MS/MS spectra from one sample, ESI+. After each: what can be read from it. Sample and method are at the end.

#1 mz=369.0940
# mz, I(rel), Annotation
147.0438, 4, C9H7O2+
162.0287, 11, C7H7NaO3+•
163.0365, 27, C7H8NaO3+
175.0390, 9, C10H7O3+
189.0546, 9, C11H9O3+
193.0495, 8, C10H9O4+
207.0649, 9, C11H11O4+
228.0391, 15, C11H9NaO4+•
229.0472, 4, C11H10NaO4+
246.0496, 5, C11H11NaO5+•
247.0574, 2, C11H12NaO5+
248.0814, 2, 
249.0908, 2, C17H13O2+
275.0681, 8, C16H12NaO3+ (loss of C2H6O4)
281.1148, 8, C16H18NaO3+ (loss of C2O4)
307.0938, 9, C17H16NaO4+ (loss of CH2O3)
309.1126, 3, 
319.0575, 6, 
325.1042, 17, 
337.0679, 2, C17H14NaO6+ (loss of CH4O)
351.0837, 12, C18H16NaO6+ (loss of H2O)
369.0942, 100, C18H18NaO7+ (precursor)
Result: C18H18NaO7+; most likely C18H18O7 as [M+Na]+. No structure assigned. It comes off at 4.1 min.

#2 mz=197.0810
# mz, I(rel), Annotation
79.0548, 7, C6H7+
81.0704, 89, C6H9+
91.0546, 12, C7H7+
93.0702, 1, C7H9+
105.0703, 2, 
107.0857, 1, 
109.0650, 100, C7H9O+ (loss of C3H4O3)
119.0493, 4, C8H7O+ (loss of C2H6O3)
121.0649, 2, C8H9O+ (loss of C2H4O3)
123.0806, 2, C8H11O+ (loss of C2H2O3)
137.0595, 4, C8H9O2+ (loss of C2H4O2)
147.0438, 5, 
151.0752, 28, C9H11O2+ (loss of CH2O2)
165.0545, 14, 
179.0700, 21, C10H11O3+ (loss of H2O)
183.0651, 1, 
Result: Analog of Terrein (CCCC1CC(=O)C(=O)C1=O); mass difference +42.0106, +C2H2O. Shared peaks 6, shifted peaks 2. Ion C10H13O4+, neutral C10H12O4. Treat the relationship as a lead only. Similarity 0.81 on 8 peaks. It comes off at 4.0 min.

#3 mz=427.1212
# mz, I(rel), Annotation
146.0609, 3, 
171.0416, 6, C9H8NaO2+
177.1270, 12, C12H17O+
185.0427, 5, C6H10NaO5+
187.1115, 13, C13H15O+
189.0533, 3, 
203.0527, 29, C6H12NaO6+
203.0684, 8, C10H12NaO3+
205.1223, 29, C13H17O2+
207.0648, 4, 
211.1132, 3, 
219.1373, 3, 
221.0781, 65, C10H14NaO4+
247.0576, 21, C11H12NaO5+
247.1322, 6, 
261.0289, 6, 
265.0682, 100, C11H14NaO6+
265.1042, 11, C12H18NaO5+
265.1438, 6, C15H21O4+
351.1037, 6, 
383.1309, 52, C16H24NaO9+ (loss of CO2)
427.1203, 78, C17H24NaO11+ (precursor)
Result: C17H24NaO11+; most likely C17H24O11 as [M+Na]+. No structure assigned. It comes off at 3.1 min.

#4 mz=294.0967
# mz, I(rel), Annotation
87.0445, 27, C4H7O2+
148.0391, 3, 
176.0341, 13, C9H6NO3+
208.0603, 100, C10H10NO4+ (loss of C4H6O2)
232.0965, 13, C13H14NO3+ (loss of CH2O3)
248.0915, 1, 
276.0863, 25, C14H14NO5+ (loss of H2O)
294.0968, 17, C14H16NO6+ (precursor)
Result: C14H16NO6+; most likely C14H15NO6 as [M+H]+. No structure assigned. It comes off at 3.1 min.

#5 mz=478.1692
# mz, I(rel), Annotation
135.0439, 7, C8H7O2+
147.0440, 12, C9H7O2+
163.0388, 24, C9H7O3+
173.0232, 8, 
175.0388, 31, C10H7O3+
177.0558, 6, C10H9O3+
181.0493, 6, C9H9O4+
191.0337, 78, C10H7O4+
191.0701, 3, 
193.0495, 29, C10H9O4+
195.0665, 5, C10H11O4+
205.0494, 24, C11H9O4+
207.0650, 98, C11H11O4+
208.0687, 9, 
209.0450, 5, C10H9O5+
209.0685, 6, 
219.0651, 3, 
223.0598, 100, C11H11O5+
237.0391, 21, C11H9O6+
319.0590, 6, 
351.0861, 5, C20H15O6+
379.0814, 11, C21H15O7+ (loss of C2H13NO3)
Result: C23H28NO10+; most likely C23H24O10 as [M+NH4]+. No structure assigned. It comes off at 4.5 min.

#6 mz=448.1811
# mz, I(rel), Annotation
81.0343, 1, 
85.0289, 30, C4H5O2+
87.0447, 3, 
91.0547, 20, C7H7+
97.0288, 100, C5H5O2+
101.0242, 1, 
109.0285, 2, 
113.0238, 1, 
115.0391, 7, C5H7O3+
125.0597, 1, 
127.0391, 12, C6H7O3+
143.0343, 3, 
145.0495, 17, C6H9O4+
159.0808, 1, 
161.0447, 9, C6H9O5+
161.0576, 1, 
163.0605, 2, 
173.0445, 1, 
191.0704, 2, 
195.0649, 2, 
233.1550, 1, 
251.1648, 2, 
Result: C19H30NO11+; most likely C19H26O11 as [M+NH4]+. No structure assigned. Likely class: Organooxygen compounds. It comes off at 3.0 min.

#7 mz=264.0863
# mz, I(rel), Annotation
133.0283, 2, 
135.0440, 5, C8H7O2+
145.0283, 2, 
161.0232, 8, C9H5O3+
163.0388, 4, 
173.0232, 17, 
191.0337, 15, C10H7O4+ (loss of C3H7NO)
193.0495, 2, 
205.0494, 4, 
209.0443, 4, C10H9O5+ (loss of C3H5N)
222.0758, 2, 
223.0598, 100, C11H11O5+ (loss of C2H3N)
264.0864, 6, C13H14NO5+ (precursor)
Result: The ion is C13H14NO5+. This ion alone may not settle the call. It comes off at 3.3 min.

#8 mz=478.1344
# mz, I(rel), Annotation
147.0439, 11, C9H7O2+
149.0595, 3, 
159.0437, 4, C10H7O2+
165.0546, 3, 
175.0388, 30, C10H7O3+
177.0546, 14, C10H9O3+
191.0702, 35, C11H11O3+
193.0494, 31, C10H9O4+
205.0493, 10, C11H9O4+
207.0650, 100, C11H11O4+
209.0807, 5, C11H13O4+
237.0391, 80, C11H9O6+
247.0755, 3, 
272.0889, 19, C12H16O7+•
279.1015, 3, 
333.0381, 3, 
335.0907, 3, 
351.0855, 2, 
365.1028, 3, 
393.0579, 4, 
397.1306, 6, 
411.0697, 2, 
Result: C22H24NO11+; most likely C22H20O11 as [M+NH4]+. No structure assigned. It comes off at 4.2 min.

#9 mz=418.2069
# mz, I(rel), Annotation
95.0860, 10, C7H11+
105.0702, 5, C8H9+
107.0858, 4, 
119.0858, 6, C9H11+
123.0807, 4, C8H11O+
131.0852, 5, C10H11+
133.0648, 46, C9H9O+
133.1012, 17, C10H13+
135.0805, 3, 
144.0934, 2, 
157.1010, 2, 
159.1168, 29, C12H15+
161.0960, 48, C11H13O+
175.1117, 51, C12H15O+
177.1271, 24, C12H17O+
179.1064, 8, C11H15O2+
193.1224, 8, C12H17O2+
203.1065, 28, C13H15O2+
205.1227, 2, 
207.1379, 3, 
221.1171, 100, C13H17O3+
239.1274, 18, C13H19O4+
Result: C19H32NO9+; most likely C19H28O9 as [M+NH4]+. No structure assigned. It comes off at 3.2 min.

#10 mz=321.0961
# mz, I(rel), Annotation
79.0548, 3, 
81.0340, 1, 
103.0546, 2, 
105.0703, 9, C8H9+
109.0287, 6, C6H5O2+
133.0648, 27, C9H9O+
177.0546, 10, C10H9O3+
195.0651, 100, C10H11O4+
199.1112, 2, 
229.1220, 1, 
Result: The ion is C16H17O7+. It comes off at 3.4 min.
Chance of each structure for C16H20O9 [M+H-2H2O]+: Gentiopicroside, C=CC1C2=CCOC(=O)C2=COC1OC1OC(CO)C(O)C(O)C1O 0.30; something else 0.70

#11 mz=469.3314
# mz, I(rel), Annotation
95.0859, 91, C7H11+
107.0858, 55, C8H11+
119.0857, 90, C9H11+
121.1014, 59, C9H13+
133.1012, 73, C10H13+
145.1011, 74, C11H13+
147.1167, 59, C11H15+
157.1012, 42, C12H13+
159.1166, 80, C12H15+
173.1322, 44, C13H17+
175.1482, 65, C13H19+
177.1637, 51, C13H21+
187.1479, 100, C14H19+
189.1636, 83, C14H21+
199.1476, 52, C15H19+
201.1637, 81, C15H21+
203.1430, 69, C14H19O+
203.1791, 67, C15H23+
217.1586, 55, C15H21O+
393.0936, 49, 
405.3146, 59, 
451.1003, 45, 
Result: The ion is C30H45O4+. It comes off at 3.9 min.

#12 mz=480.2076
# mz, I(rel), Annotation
85.0288, 2, 
87.0084, 2, 
91.0547, 3, 
93.0702, 2, 
95.0860, 66, C7H11+
105.0186, 3, 
107.0857, 5, C8H11+
119.0857, 36, C9H11+
127.0390, 2, 
131.0853, 4, 
133.1011, 3, 
135.0805, 3, 
135.1168, 17, C10H15+
137.0958, 3, 
146.0725, 35, C10H10O+•
147.0803, 39, C10H11O+
161.0960, 14, C11H13O+
167.1063, 8, C10H15O2+
179.1065, 100, C11H15O2+
197.1171, 14, C11H17O3+
274.1065, 2, 
276.1221, 2, 
Result: Tentative composition C20H34NO12+. It comes off at 3.4 min.

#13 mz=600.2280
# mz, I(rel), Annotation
105.0702, 1, 
121.0648, 2, C8H9O+
133.0647, 4, 
135.0443, 3, C8H7O2+
149.0595, 5, C9H9O2+
163.0383, 1, 
177.0545, 27, C10H9O3+
191.0692, 3, 
193.0503, 1, C10H9O4+
195.0651, 51, C10H11O4+
209.0807, 100, C11H13O4+
211.0598, 14, 
321.0965, 2, 
Result: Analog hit: Prinsepiol-4-O-Beta-D-Glucopyranoside | COc1cc(C2OCC3(O)C(c4ccc(OC5OC(CO)C(O)C(O)C5O)c(OC)c4)OCC23O)ccc1O | [M+NH4]+ | delta +30.0106 | +CH2O. 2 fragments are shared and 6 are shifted. Likely C27H34O14, observed as [M+NH4]+. Treat the relationship as a lead only. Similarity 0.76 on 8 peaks. It comes off at 3.6 min.

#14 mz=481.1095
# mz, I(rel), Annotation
137.0595, 4, 
147.0434, 3, 
175.0390, 6, C10H7O3+
176.0421, 2, 
193.0499, 6, C10H9O4+
194.0538, 5, 
207.0651, 19, C11H11O4+
208.0684, 16, 
229.0477, 4, C11H10NaO4+
231.0264, 100, C10H8NaO5+
244.0349, 3, 
245.0420, 3, 
247.0576, 3, 
258.0502, 4, 
322.0772, 2, 
361.1034, 3, 
393.1302, 7, 
405.0945, 6, C21H18NaO7+ (loss of C2H4O3)
431.0761, 3, 
437.1202, 21, C22H22NaO8+ (loss of CO2)
449.0840, 9, C22H18NaO9+ (loss of CH4O)
481.1102, 97, C23H22NaO10+ (precursor)
Result: C23H22NaO10+; most likely C23H22O10 as [M+Na]+. No structure assigned. It comes off at 4.3 min.

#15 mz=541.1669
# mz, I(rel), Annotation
85.0292, 1, C4H5O2+
130.0503, 2, 
169.0469, 1, C6H10NaO4+
172.0496, 2, C9H9NaO2+•
173.0576, 6, C9H10NaO2+
186.0644, 1, 
195.0660, 1, C10H11O4+
217.0471, 17, C10H10NaO4+
259.0579, 2, C12H12NaO5+
289.0686, 2, C13H14NaO6+
299.0894, 1, C15H16NaO5+
319.0794, 1, C14H16NaO7+
345.0921, 3, 
361.0890, 13, C16H18NaO8+
395.2041, 5, 
421.2151, 1, 
531.0335, 1, 
541.1674, 100, C26H30NaO11+ (precursor)
Result: C26H30NaO11+; most likely C26H30O11 as [M+Na]+. No structure assigned. It comes off at 3.5 min.

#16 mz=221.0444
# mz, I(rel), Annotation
75.0446, 16, 
77.0392, 2, 
90.9770, 5, 
95.0494, 2, 
105.0337, 7, C7H5O+
105.0701, 9, C8H9+
118.0414, 6, 
133.0284, 25, C8H5O2+ (loss of C3H4O3)
133.0647, 7, C9H9O+ (loss of C2O4)
143.0128, 2, 
146.0363, 3, 
151.0388, 3, 
161.0232, 79, C9H5O3+ (loss of C2H4O2)
161.0594, 26, 
175.0385, 3, 
189.0180, 25, 
189.0540, 5, 
193.0494, 100, C10H9O4+ (loss of CO)
193.0855, 15, 
203.0336, 3, 
207.0285, 9, C10H7O5+ (loss of CH2)
221.0443, 35, C11H9O5+ (precursor)
Result: The ion is C11H9O5+. It comes off at 4.6 min.

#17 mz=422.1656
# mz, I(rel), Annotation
79.0548, 10, C6H7+
81.0704, 2, 
85.0289, 1, 
95.0858, 1, 
107.0494, 10, C7H7O+
125.0598, 27, C7H9O2+
139.0753, 100, C8H11O2+
151.0753, 2, 
153.0909, 2, 
179.1064, 2, 
193.0495, 9, C10H9O4+
197.0809, 3, 
207.0650, 53, C11H11O4+
225.0755, 67, C11H13O5+
243.0858, 2, 
Result: C17H28NO11+; most likely C17H24O11 as [M+NH4]+. No structure assigned. Likely class: Prenol lipids. It comes off at 3.1 min.

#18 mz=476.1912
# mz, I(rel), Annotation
147.0439, 8, C9H7O2+
165.0545, 2, 
175.0389, 26, C10H7O3+
179.0700, 2, 
191.0702, 1, 
193.0495, 26, C10H9O4+
205.0495, 2, 
207.0651, 100, C11H11O4+
363.0866, 3, 
435.1045, 3, 
Result: Precursor ion composition C24H30NO9+; no structure assigned. It comes off at 4.5 min.

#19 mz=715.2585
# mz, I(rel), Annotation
79.0547, 1, 
105.0703, 4, 
133.0648, 11, C9H9O+
137.0596, 3, 
177.0544, 12, C10H9O3+
187.0749, 2, 
195.0651, 100, C10H11O4+
291.1017, 1, 
311.1286, 1, 
321.0968, 2, 
323.1271, 2, 
341.1358, 1, 
Result: The ion is C36H43O15+. It comes off at 3.6 min.

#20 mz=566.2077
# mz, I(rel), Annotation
85.0289, 3, 
97.0288, 2, 
127.0391, 3, 
145.0492, 2, 
147.0439, 7, C9H7O2+
165.0545, 2, 
175.0388, 27, C10H7O3+
179.0700, 2, 
193.0494, 24, C10H9O4+
195.0652, 2, 
207.0651, 100, C11H11O4+
Result: C23H36NO15+; most likely C23H32O15 as [M+NH4]+. No structure assigned. It comes off at 3.3 min.

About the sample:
Organism: Stachytarpheta cayennensis
Acquired on: Q Exactive
Method: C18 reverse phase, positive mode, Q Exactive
Latitude and longitude as deposited: 21.63 N, 158.04 W
Extract: methanol-water (4:1)
Material: plant
Project: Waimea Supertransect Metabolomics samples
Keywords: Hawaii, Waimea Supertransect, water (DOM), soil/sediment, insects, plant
